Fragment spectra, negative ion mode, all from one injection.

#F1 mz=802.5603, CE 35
78.959; 4,
168.042; 5 "C4H11NO4P-",
224.068; 3,
255.232; 45 "C16H31O2-",
256.235; 9,
257.238; 3,
279.232; 23 "C18H31O2-",
280.235; 23,
281.247; 100 "C18H33O2-",
480.307; 2,
744.551; 15 "C41H79NO8P- (loss of C2H2O2)"
ID: Likely formula C42H80NO8P ([M+HCOO]-, ion C43H81NO10P-). Likely class: Glycerophospholipids. Observed at 602 s.

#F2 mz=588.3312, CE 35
78.959; 3,
152.995; 2,
168.042; 3,
224.068; 4,
242.079; 6 "C7H17NO6P-",
259.242; 7 "C19H31-",
303.232; 100 "C20H31O2-",
528.308; 13 "C27H47NO7P- (loss of C2H4O2)"
ID: LPC 20:4, C28H50NO7P, [M+HCOO]-; lysophosphatidylcholine by its class-specific fragments. Observed at 600 s.

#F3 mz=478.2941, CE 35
78.959; 7 "O3P-",
152.995; 2,
168.042; 3,
224.068; 9 "C7H15NO5P-",
253.216; 100 "C16H29O2-",
254.220; 5,
478.292; 6 "C23H45NO7P- precursor"
ID: Likely formula C23H46NO7P ([M-H]-, ion C23H45NO7P-). Likely class: Glycerophospholipids. Observed at 598 s.
Structure candidates for C23H46NO7P [M-H]-, most likely first: CCCCCCC=CCCCCCCCC(=O)OCC(O)COP(=O)(O)OCCN(C)C (in silico): 15% | other: 85%

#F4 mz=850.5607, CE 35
78.959; 9 "O3P-",
116.928; 2,
168.043; 10 "C4H11NO4P-",
224.069; 7 "C7H15NO5P-",
229.195; 4 "C17H25-",
255.232; 100 "C16H31O2-",
281.248; 3,
283.242; 28 "C21H31-",
303.232; 3,
327.232; 74,
480.308; 8 "C30H42NO4-",
790.537; 29 "C45H77NO8P- (loss of C2H4O2)"
ID: Lipid: PC 16:0_22:6 (C46H80NO8P, [M+HCOO]-). Double-bond positions are not determined. Observed at 599 s.

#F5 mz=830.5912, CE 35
78.959; 4 "O3P-",
168.043; 5 "C4H11NO4P-",
224.069; 3,
255.232; 3,
279.232; 100 "C18H31O2-",
280.235; 4,
281.248; 27 "C18H33O2-",
283.263; 38 "C18H35O2-",
305.248; 3,
306.252; 2,
307.263; 3,
770.568; 15 "C43H81NO8P- (loss of C2H4O2)"
ID: [M+HCOO]- of PC 36:2, C44H84NO8P (rule-based lipid annotation). Observed at 601 s.

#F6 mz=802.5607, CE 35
78.959; 4,
168.042; 4 "C4H11NO4P-",
224.068; 3,
255.232; 48 "C16H31O2-",
256.235; 7,
257.238; 2,
279.232; 23 "C18H31O2-",
280.235; 21,
281.247; 100 "C18H33O2-",
480.308; 3,
744.550; 21 "C41H79NO8P- (loss of C2H2O2)"
ID: Likely formula C42H80NO8P ([M+HCOO]-, ion C43H81NO10P-). Likely class: Glycerophospholipids. Observed at 606 s.

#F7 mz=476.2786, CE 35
78.959; 10 "O3P-",
140.011; 6 "C2H7NO4P-",
152.995; 3,
196.037; 17 "C5H11NO5P-",
214.048; 3,
279.232; 100 "C18H31O2- (loss of C5H12NO5P)",
280.235; 6,
476.276; 7 "C23H43NO7P- precursor"
ID: [M-H]- of LPE 18:2, C23H44NO7P (rule-based lipid annotation). Observed at 600 s.

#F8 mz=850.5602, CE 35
78.959; 8 "O3P-",
116.928; 3,
168.043; 11 "C4H11NO4P-",
224.069; 8 "C7H15NO5P-",
229.195; 5 "C17H25-",
255.232; 100 "C16H31O2-",
279.232; 4 "C18H31O2-",
281.248; 4,
283.242; 28 "C21H31-",
301.217; 2,
303.232; 2,
327.233; 70,
462.298; 2,
480.309; 10 "C30H42NO4-",
790.538; 28
ID: Level 3: PC 16:0_22:6 | C46H80NO8P | [M+HCOO]-. Observed at 605 s.

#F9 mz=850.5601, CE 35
78.959; 10 "O3P-",
168.043; 10 "C4H11NO4P-",
224.069; 7 "C7H15NO5P-",
229.196; 4 "C17H25-",
255.232; 100 "C16H31O2-",
281.248; 2,
283.242; 27 "C21H31-",
303.232; 2,
327.233; 68,
480.309; 8 "C30H42NO4-",
790.538; 29
ID: [M+HCOO]- of PC 16:0_22:6, C46H80NO8P (rule-based lipid annotation). Chain lengths come from the fragments; sn-positions and double-bond positions are open. Observed at 602 s.

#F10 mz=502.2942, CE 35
78.959; 10 "O3P-",
140.011; 7 "C2H7NO4P-",
152.995; 2,
196.037; 19 "C5H11NO5P-",
214.048; 5 "C5H13NO6P-",
277.216; 2,
305.247; 100 "C20H33O2- (loss of C5H12NO5P)",
306.251; 5,
502.292; 8 "C25H45NO7P- precursor"
ID: LPE 20:3, C25H46NO7P, [M-H]-; lysophosphatidylethanolamine by its class-specific fragments. Observed at 605 s.

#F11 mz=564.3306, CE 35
242.079; 2,
279.232; 100 "C18H31O2-",
280.235; 3,
504.308; 9 "C25H47NO7P- (loss of C2H4O2)"
ID: Level 3: LPC 18:2 | C26H50NO7P | [M+HCOO]-. Observed at 604 s.

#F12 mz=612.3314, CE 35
78.959; 42 "O3P-",
116.928; 3,
121.102; 2,
149.133; 3,
152.995; 17 "C3H6O5P-",
168.042; 16 "C4H11NO4P-",
169.046; 4,
177.164; 3,
224.068; 64 "C7H15NO5P-",
225.072; 18,
229.195; 6 "C17H25-",
230.199; 7,
242.079; 18 "C7H17NO6P-",
243.082; 6,
283.242; 29 "C21H31-",
284.245; 49,
327.232; 43 "C22H31O2-",
328.235; 100,
552.307; 6 "C29H47NO7P- (loss of C2H4O2)",
553.311; 82
ID: lysophosphatidylcholine; LPC 22:6; C30H50NO7P; [M+HCOO]-. Observed at 602 s.

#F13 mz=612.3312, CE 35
78.959; 7 "O3P-",
95.086; 2,
116.928; 16,
117.928; 4,
118.926; 3,
152.996; 5 "C3H6O5P-",
168.042; 3,
224.069; 7 "C7H15NO5P-",
224.881; 3,
229.195; 6 "C17H25-",
242.079; 11 "C7H17NO6P-",
283.242; 41 "C21H31-",
327.232; 100,
552.309; 26,
580.041; 2
ID: [M+HCOO]- of LPC 22:6, C30H50NO7P (rule-based lipid annotation). Observed at 598 s.

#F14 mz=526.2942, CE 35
74.024; 10 "C2H4NO2-",
78.959; 38 "O3P-",
94.995; 5,
96.959; 8,
112.985; 6,
140.011; 19 "C2H7NO4P-",
152.995; 8 "C3H6O5P-",
168.043; 4 "C4H11NO4P-",
196.037; 44 "C5H11NO5P-",
197.041; 12,
214.048; 8 "C5H13NO6P-",
215.051; 4,
224.068; 10 "C7H15NO5P-",
228.989; 4,
253.216; 92 "C16H29O2-",
258.998; 5,
274.992; 4,
279.004; 6,
282.998; 5,
286.261; 11,
294.997; 4,
299.011; 6,
300.988; 5,
302.987; 4,
303.005; 8,
303.232; 20 "C20H31O2-",
314.986; 7,
322.992; 5,
323.010; 8,
329.247; 29 "C22H33O2- (loss of C5H12NO5P)",
330.229; 5,
330.251; 100,
340.981; 4,
342.979; 5,
448.306; 11,
478.292; 12
ID: Lipid: LPE 22:5 (C27H46NO7P, [M-H]-). Observed at 599 s.

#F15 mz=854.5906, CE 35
78.959; 10 "O3P-",
112.985; 2,
168.042; 10 "C4H11NO4P-",
224.068; 6 "C7H15NO5P-",
255.232; 8 "C16H31O2-",
256.235; 2,
259.242; 7 "C19H31-",
279.231; 4,
281.247; 12 "C18H33O2-",
282.251; 3,
283.263; 67 "C18H35O2-",
303.232; 100 "C20H31O2-",
304.235; 4,
305.247; 21 "C20H33O2-",
330.251; 2,
331.263; 10 "C22H35O2-",
508.339; 6 "C25H51NO7P-",
794.567; 24 "C45H81NO8P- (loss of C2H4O2)"
ID: PC 18:0_20:4, C46H84NO8P, [M+HCOO]-; phosphatidylcholine by its class-specific fragments. Observed at 599 s.

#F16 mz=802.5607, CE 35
78.959; 4,
168.042; 5 "C4H11NO4P-",
224.068; 3,
255.232; 50 "C16H31O2-",
256.235; 8,
257.238; 3,
279.232; 23 "C18H31O2-",
280.235; 24,
281.247; 100 "C18H33O2-",
480.307; 2,
744.550; 20 "C41H79NO8P- (loss of C2H2O2)"
ID: Likely formula C42H80NO8P ([M+HCOO]-, ion C43H81NO10P-). Likely class: Glycerophospholipids. Observed at 598 s.

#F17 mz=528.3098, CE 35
74.024; 6 "C2H4NO2-",
78.959; 8 "O3P-",
96.960; 4,
152.995; 3,
168.042; 5 "C4H11NO4P-",
205.195; 2,
224.068; 10 "C7H15NO5P-",
242.079; 7 "C7H17NO6P-",
253.216; 33 "C16H29O2-",
259.242; 7 "C19H31-",
303.232; 100 "C20H31O2-",
304.235; 5,
448.306; 5,
478.292; 3,
528.308; 7 "C27H47NO7P- precursor"
ID: Likely formula C27H48NO7P ([M-H]-, ion C27H47NO7P-). Likely class: Glycerophospholipids. Observed at 602 s.

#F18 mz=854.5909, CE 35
78.959; 11 "O3P-",
116.928; 3,
168.042; 11 "C4H11NO4P-",
205.195; 3,
224.068; 6 "C7H15NO5P-",
255.232; 8 "C16H31O2-",
256.235; 2,
259.242; 9 "C19H31-",
279.232; 4,
281.247; 12 "C18H33O2-",
282.251; 3,
283.263; 69 "C18H35O2-",
303.232; 100 "C20H31O2-",
304.235; 4,
305.247; 20 "C20H33O2-",
330.251; 2,
331.263; 12 "C22H35O2-",
508.340; 4,
794.568; 25 "C45H81NO8P- (loss of C2H4O2)"
ID: [M+HCOO]- of PC 18:0_20:4, C46H84NO8P (rule-based lipid annotation). Double-bond positions are not determined. Observed at 602 s.

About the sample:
Organism: Homo sapiens
Instrument: Thermo Orbitrap Fusion Lumos Tribrid
Clinical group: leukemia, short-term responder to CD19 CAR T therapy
Method: reversed-phase negative
Time: day 28 after CAR T infusion
Treatment: CD19 CAR T cell therapy
Material: bone marrow serum
Sample metadata: outcome: Short term responders
Title: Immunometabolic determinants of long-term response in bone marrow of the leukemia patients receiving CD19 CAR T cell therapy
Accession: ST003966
